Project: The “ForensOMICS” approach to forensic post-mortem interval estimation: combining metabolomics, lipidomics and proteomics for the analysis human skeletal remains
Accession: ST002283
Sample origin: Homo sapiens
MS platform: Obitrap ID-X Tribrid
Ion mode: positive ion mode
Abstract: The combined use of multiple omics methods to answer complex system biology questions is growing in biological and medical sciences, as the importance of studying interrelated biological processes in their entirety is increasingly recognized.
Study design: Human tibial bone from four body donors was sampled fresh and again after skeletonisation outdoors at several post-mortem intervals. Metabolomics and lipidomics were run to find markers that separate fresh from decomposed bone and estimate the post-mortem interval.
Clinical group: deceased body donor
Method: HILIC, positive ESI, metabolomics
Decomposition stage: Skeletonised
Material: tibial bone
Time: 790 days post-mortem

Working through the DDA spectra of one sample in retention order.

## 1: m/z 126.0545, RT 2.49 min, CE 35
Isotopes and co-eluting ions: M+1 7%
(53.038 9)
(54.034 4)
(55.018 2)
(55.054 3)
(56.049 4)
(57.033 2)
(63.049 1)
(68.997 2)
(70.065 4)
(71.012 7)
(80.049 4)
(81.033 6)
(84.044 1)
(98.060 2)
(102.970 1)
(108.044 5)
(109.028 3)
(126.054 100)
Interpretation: Ion C6H8NO2+, likely [M+H]+ of C6H7NO2; structure open.
Possible structures for C6H7NO2 [M+H]+ (probability): 2-methyl-4H-1,4-oxazepin-5-one, CC1=CNC(=O)C=CO1, p=6%; Cc1occc(=O)c1N (in silico), p=4%; Cc1c(N)occc1=O (in silico), p=3%; other, p=87%
Peak formulas, by exact mass: 126.054 precursor; 109.028 C6H5O2+ loss of NH3; 108.044 C6H6NO+ loss of H2O; 98.060 C5H8NO+ loss of CO; 84.044 C4H6NO+ loss of C2H2O; 81.033 C5H5O+ loss of CH3NO; 80.049 C5H6N+ loss of CH2O2; 71.012 C3H3O2+ loss of C3H5N; 70.065 C4H8N+ loss of C2O2; 68.997 C3HO2+ loss of C3H7N; 57.033 C3H5O+ loss of C3H3NO; 56.049 C3H6N+ loss of C3H2O2; 55.054 C4H7+ loss of C2HNO2; 55.018 C3H3O+ loss of C3H5NO; 54.034 C3H4N+ loss of C3H4O2; 53.038 C4H5+ loss of C2H3NO2

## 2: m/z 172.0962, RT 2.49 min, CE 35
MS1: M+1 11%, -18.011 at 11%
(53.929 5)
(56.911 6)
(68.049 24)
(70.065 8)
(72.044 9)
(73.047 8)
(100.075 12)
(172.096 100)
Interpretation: Ion formula C8H14NO3+; adduct and structure open.
Peak formulas, by exact mass: 172.096 precursor; 100.075 C5H10NO+ loss of C3H4O2; 72.044 C3H6NO+ loss of C5H8O2; 70.065 C4H8N+ loss of C4H6O3; 68.049 C4H6N+ loss of C4H8O3

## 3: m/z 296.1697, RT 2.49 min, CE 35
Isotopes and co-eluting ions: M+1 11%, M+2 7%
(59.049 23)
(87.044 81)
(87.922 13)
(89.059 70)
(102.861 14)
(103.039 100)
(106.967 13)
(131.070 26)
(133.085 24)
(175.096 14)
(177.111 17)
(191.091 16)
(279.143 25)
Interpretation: Ion formula C12H26NO7+; adduct and structure open.
Peak formulas, by exact mass: 279.143 C12H23O7+ loss of NH3; 191.091 C8H15O5+ loss of C4H11NO2; 177.111 C8H17O4+ loss of C4H9NO3; 175.096 C8H15O4+ loss of C4H11NO3; 133.085 C6H13O3+ loss of C6H13NO4; 131.070 C6H11O3+ loss of C6H15NO4; 103.039 C4H7O3+ loss of C8H19NO4; 89.059 C4H9O2+; 87.044 C4H7O2+; 59.049 C3H7O+

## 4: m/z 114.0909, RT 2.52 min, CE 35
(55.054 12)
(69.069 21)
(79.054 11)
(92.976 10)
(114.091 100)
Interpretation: Ion formula C6H12NO+; adduct and structure open.
Peak formulas, by exact mass: 114.091 precursor; 79.054 C6H7+ loss of H2O + NH3; 69.069 C5H9+ loss of CH3NO; 55.054 C4H7+ loss of C2H5NO

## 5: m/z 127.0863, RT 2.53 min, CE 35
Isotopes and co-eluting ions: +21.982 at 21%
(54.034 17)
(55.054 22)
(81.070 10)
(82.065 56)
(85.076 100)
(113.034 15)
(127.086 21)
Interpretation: Ion formula C6H11N2O+; adduct and structure open.
Peak formulas, by exact mass: 127.086 precursor; 85.076 C4H9N2+ loss of C2H2O; 82.065 C5H8N+ loss of CH3NO; 55.054 C4H7+ loss of C2H4N2O; 54.034 C3H4N+ loss of C3H7NO

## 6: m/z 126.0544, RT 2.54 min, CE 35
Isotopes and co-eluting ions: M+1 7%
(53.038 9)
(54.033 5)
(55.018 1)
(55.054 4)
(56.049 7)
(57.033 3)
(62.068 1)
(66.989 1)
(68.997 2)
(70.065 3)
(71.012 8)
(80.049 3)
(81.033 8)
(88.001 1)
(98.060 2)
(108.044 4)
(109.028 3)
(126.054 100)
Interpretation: Ion formula C6H8NO2+; adduct and structure open.
Peak formulas, by exact mass: 126.054 precursor; 109.028 C6H5O2+ loss of NH3; 108.044 C6H6NO+ loss of H2O; 98.060 C5H8NO+ loss of CO; 81.033 C5H5O+ loss of CH3NO; 80.049 C5H6N+ loss of CH2O2; 71.012 C3H3O2+ loss of C3H5N; 70.065 C4H8N+ loss of C2O2; 68.997 C3HO2+ loss of C3H7N; 57.033 C3H5O+ loss of C3H3NO; 56.049 C3H6N+ loss of C3H2O2; 55.054 C4H7+ loss of C2HNO2; 55.018 C3H3O+ loss of C3H5NO; 54.033 C3H4N+ loss of C3H4O2; 53.038 C4H5+ loss of C2H3NO2

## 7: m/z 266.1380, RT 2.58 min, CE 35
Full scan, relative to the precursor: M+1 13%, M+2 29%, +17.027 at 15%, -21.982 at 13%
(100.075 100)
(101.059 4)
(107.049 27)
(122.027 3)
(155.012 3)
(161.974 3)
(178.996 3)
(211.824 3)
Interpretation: Ion formula C14H20NO4+; adduct and structure open.
Peak formulas, by exact mass: 107.049 C7H7O+ loss of C7H13NO3; 100.075 C5H10NO+ loss of C9H10O3

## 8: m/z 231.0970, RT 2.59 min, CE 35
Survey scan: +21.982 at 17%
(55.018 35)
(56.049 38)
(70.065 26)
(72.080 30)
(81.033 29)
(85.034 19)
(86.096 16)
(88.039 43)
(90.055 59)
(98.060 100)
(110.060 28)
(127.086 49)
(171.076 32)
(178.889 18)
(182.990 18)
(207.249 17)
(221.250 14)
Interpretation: Ion formula C9H15N2O5+; adduct and structure open. Class: Carboxylic acids and derivatives.
Peak formulas, by exact mass: 171.076 C7H11N2O3+ loss of C2H4O2; 127.086 C6H11N2O+ loss of C3H4O4; 110.060 C6H8NO+ loss of C3H7NO4; 98.060 C5H8NO+ loss of C4H7NO4; 90.055 C3H8NO2+ loss of C6H7NO3; 88.039 C3H6NO2+ loss of C6H9NO3; 86.096 C5H12N+ loss of C4H3NO5; 81.033 C5H5O+ loss of C4H10N2O4; 72.080 C4H10N+ loss of C5H5NO5; 70.065 C4H8N+ loss of C5H7NO5; 56.049 C3H6N+ loss of C6H9NO5; 55.018 C3H3O+ loss of C6H12N2O4
